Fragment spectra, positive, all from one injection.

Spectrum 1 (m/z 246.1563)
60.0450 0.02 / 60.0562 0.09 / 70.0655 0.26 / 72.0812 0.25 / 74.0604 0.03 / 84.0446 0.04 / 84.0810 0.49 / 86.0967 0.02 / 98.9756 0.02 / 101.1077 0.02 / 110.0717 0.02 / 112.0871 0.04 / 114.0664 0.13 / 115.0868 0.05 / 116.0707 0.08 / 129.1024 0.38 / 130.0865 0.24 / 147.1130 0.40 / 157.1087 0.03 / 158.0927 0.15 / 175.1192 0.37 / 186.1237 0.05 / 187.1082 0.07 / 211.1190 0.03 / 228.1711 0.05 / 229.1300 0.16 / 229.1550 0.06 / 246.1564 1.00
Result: Ion C9H20N5O3+, likely [M+H]+ of C9H19N5O3; structure open. Confidence 0.99. RT = 61 s.
Ranked candidates for C9H19N5O3 [M+H]+: alanylarginine, CC(N)C(=O)NC(CCCN=C(N)N)C(=O)O 0.22; Arginylalanine, CC(NC(=O)C(N)CCCNC(=N)N)C(=O)O 0.13; not listed 0.65
Peak formulas, by exact mass: 60.0450 C2H6NO+; 70.0655 C4H8N+; 72.0812 C4H10N+; 74.0604 C3H8NO+; 84.0446 C4H6NO+; 84.0810 C5H10N+; 86.0967 C5H12N+; 101.1077 C5H13N2+; 112.0871 C5H10N3+; 114.0664 C4H8N3O+; 115.0868 C5H11N2O+; 116.0707 C5H10NO2+; 129.1024 C6H13N2O+; 130.0865 C6H12NO2+; 147.1130 C6H15N2O2+ loss of C3H5N3O; 157.1087 C6H13N4O+ loss of C3H7NO2; 158.0927 C6H12N3O2+ loss of C3H8N2O; 175.1192 C6H15N4O2+ loss of C3H5NO; 186.1237 C8H16N3O2+ loss of CH4N2O; 187.1082 C8H15N2O3+ loss of CH5N3; 211.1190 C9H15N4O2+ loss of H2O + NH3; 229.1300 C9H17N4O3+ loss of NH3; 246.1564 C9H20N5O3+ (precursor)

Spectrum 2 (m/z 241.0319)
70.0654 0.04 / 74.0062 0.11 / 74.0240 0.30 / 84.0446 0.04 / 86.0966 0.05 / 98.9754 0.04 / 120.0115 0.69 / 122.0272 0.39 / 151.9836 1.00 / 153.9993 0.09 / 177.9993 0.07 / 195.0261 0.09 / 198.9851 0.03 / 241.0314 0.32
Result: Putatively Cystine (C6H12N2O4S2, [M+H]+): NC(CSSCC(N)C(=O)O)C(=O)O A positional isomer or stereoisomer could give the same spectrum. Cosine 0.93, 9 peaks. RT = 40 s.
Peak formulas, by exact mass: 74.0062 C2H4NS+; 74.0240 C2H4NO2+; 120.0115 C3H6NO2S+; 122.0272 C3H8NO2S+; 151.9836 C3H6NO2S2+ loss of C3H7NO2; 153.9993 C3H8NO2S2+ loss of C3H5NO2; 177.9993 C5H8NO2S2+ loss of CH5NO2; 195.0261 C5H11N2O2S2+ loss of CH2O2; 241.0314 C6H13N2O4S2+ (precursor)

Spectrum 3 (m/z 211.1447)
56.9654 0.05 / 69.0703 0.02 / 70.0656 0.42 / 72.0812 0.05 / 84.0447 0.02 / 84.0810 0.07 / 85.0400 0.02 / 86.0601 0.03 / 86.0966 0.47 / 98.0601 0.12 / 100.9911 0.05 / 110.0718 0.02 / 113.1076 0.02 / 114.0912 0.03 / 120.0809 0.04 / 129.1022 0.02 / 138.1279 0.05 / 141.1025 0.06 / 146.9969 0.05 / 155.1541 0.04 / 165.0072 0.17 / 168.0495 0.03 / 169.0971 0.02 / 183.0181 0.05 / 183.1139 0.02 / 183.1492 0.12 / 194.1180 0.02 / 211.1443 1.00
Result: Ion C11H19N2O2+, likely [M+H]+ of C11H18N2O2; structure open. Confidence 0.99. RT = 38 s.
Ranked candidates for C11H18N2O2 [M+H]+: Cyclo(proline-leucine), CC(C)CC1NC(=O)C2CCCN2C1=O 0.48; not listed 0.52
Peak formulas, by exact mass: 69.0703 C5H9+; 70.0656 C4H8N+; 72.0812 C4H10N+; 84.0447 C4H6NO+; 84.0810 C5H10N+; 85.0400 C3H5N2O+; 86.0601 C4H8NO+; 86.0966 C5H12N+; 98.0601 C5H8NO+; 114.0912 C6H12NO+ loss of C5H7NO; 120.0809 C8H10N+ loss of C3H9NO2; 129.1022 C6H13N2O+ loss of C5H6O; 138.1279 C9H16N+ loss of C2H3NO2; 141.1025 C7H13N2O+ loss of C4H6O; 155.1541 C9H19N2+ loss of C2O2; 183.1139 C9H15N2O2+ loss of C2H4; 183.1492 C10H19N2O+ loss of CO; 211.1443 C11H19N2O2+ (precursor)

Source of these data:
Source given for the study: 818|Bacteroides thetaiotaomicron
MS platform: Q Exactive
Treatment: Pickles extract
Time: 72 h
Medium: PSB
Extract: C18 SPE, methanol-water (1:1)
Method: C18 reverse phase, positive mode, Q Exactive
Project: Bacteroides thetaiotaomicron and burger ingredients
